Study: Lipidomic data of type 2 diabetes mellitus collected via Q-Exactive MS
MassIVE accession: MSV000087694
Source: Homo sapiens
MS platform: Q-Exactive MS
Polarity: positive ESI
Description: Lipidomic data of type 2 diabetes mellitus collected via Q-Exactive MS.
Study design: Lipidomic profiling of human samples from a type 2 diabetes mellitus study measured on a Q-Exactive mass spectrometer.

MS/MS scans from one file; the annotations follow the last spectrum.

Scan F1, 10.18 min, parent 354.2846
57.071;8 [C4H9+] 59.050;20 [C3H7O+] 87.045;11 [C4H7O2+] 103.076;100 [C5H11O2+] 175.133;7 [C9H19O3+] 310.346;20 311.350;9
Scan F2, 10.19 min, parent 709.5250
71.074;6 80.027;4 81.071;4 [C6H9+] 86.097;64 [C5H12N+] 89.907;5 100.113;15 [C6H14N+] 104.107;4 [C5H14NO+] 146.982;55 [C2H5NaO4P+] 184.010;4 184.074;6 195.036;4 294.309;5 373.122;4 400.132;5 526.459;88 [C33H61NNaO2+] 527.461;8 650.452;46 [C35H66NNaO6P+ (loss of C3H9N)] 709.524;100 [C38H75N2NaO6P+ (precursor)]
Scan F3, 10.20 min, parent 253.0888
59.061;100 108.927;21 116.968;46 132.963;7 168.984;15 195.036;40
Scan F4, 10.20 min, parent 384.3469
55.019;4 [C3H3O+] 57.071;8 [C4H9+] 58.066;7 [C3H8N+] 60.045;33 [C2H6NO+] 70.066;8 [C4H8N+] 71.086;9 [C5H11+] 74.061;5 [C3H8NO+] 81.070;3 [C6H9+] 84.045;21 [C4H6NO+] 85.102;6 [C6H13+] 86.061;2 [C4H8NO+] 100.076;2 [C5H10NO+] 102.055;9 [C4H8NO2+] 103.076;3 [C5H11O2+] 114.055;16 [C5H8NO2+] 132.065;40 [C5H10NO3+] 156.175;2 [C10H22N+] 296.295;9 [C19H38NO+ (loss of C4H8O2)] 296.330;2 298.310;7 [C19H40NO+ (loss of C4H6O2)] 384.346;100 [C23H46NO3+ (precursor)]
Scan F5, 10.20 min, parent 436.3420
57.071;15 [C4H9+] 71.086;22 [C5H11+] 92.019;6 98.984;10 149.023;100 [C8H5O3+] 167.034;15 [C8H7O4+] 340.394;41

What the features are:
F1 (354.2846): C17H40NO6+; most likely C17H36O6 as [M+NH4]+. No structure assigned. Likely class: Organooxygen compounds.
Possible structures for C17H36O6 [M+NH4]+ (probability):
CCCCOCCOCCOCOCCOCCOCCCC (41%)
not listed (59%)
F2 (709.5250): C38H75N2NaO6P+; most likely C38H75N2O6P as [M+Na]+. No structure assigned. Likely class: Sphingolipids.
F3 (253.0888): No confident match or formula.
F4 (384.3469): The ion is C23H46NO3+.
F5 (436.3420): C26H46NO4+; most likely C26H42O4 as [M+NH4]+. No structure assigned. Likely class: Benzene and substituted derivatives. Estimated probability 0.93.
Possible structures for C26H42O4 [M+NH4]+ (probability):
Diisononyl phthalate, CC(C)CCCCCCOC(=O)c1ccccc1C(=O)OCCCCCCC(C)C (6%)
Octyl decyl phthalate, CCCCCCCCCCOC(=O)c1ccccc1C(=O)OCCCCCCCC (4%)
bis(3,5,5-trimethylhexyl) benzene-1,4-dicarboxylate, CC(CCOC(=O)c1ccc(C(=O)OCCC(C)CC(C)(C)C)cc1)CC(C)(C)C (3%)
bis(3,5,5-trimethylhexyl) benzene-1,3-dicarboxylate, CC(CCOC(=O)c1cccc(C(=O)OCCC(C)CC(C)(C)C)c1)CC(C)(C)C (3%)
not listed (84%)
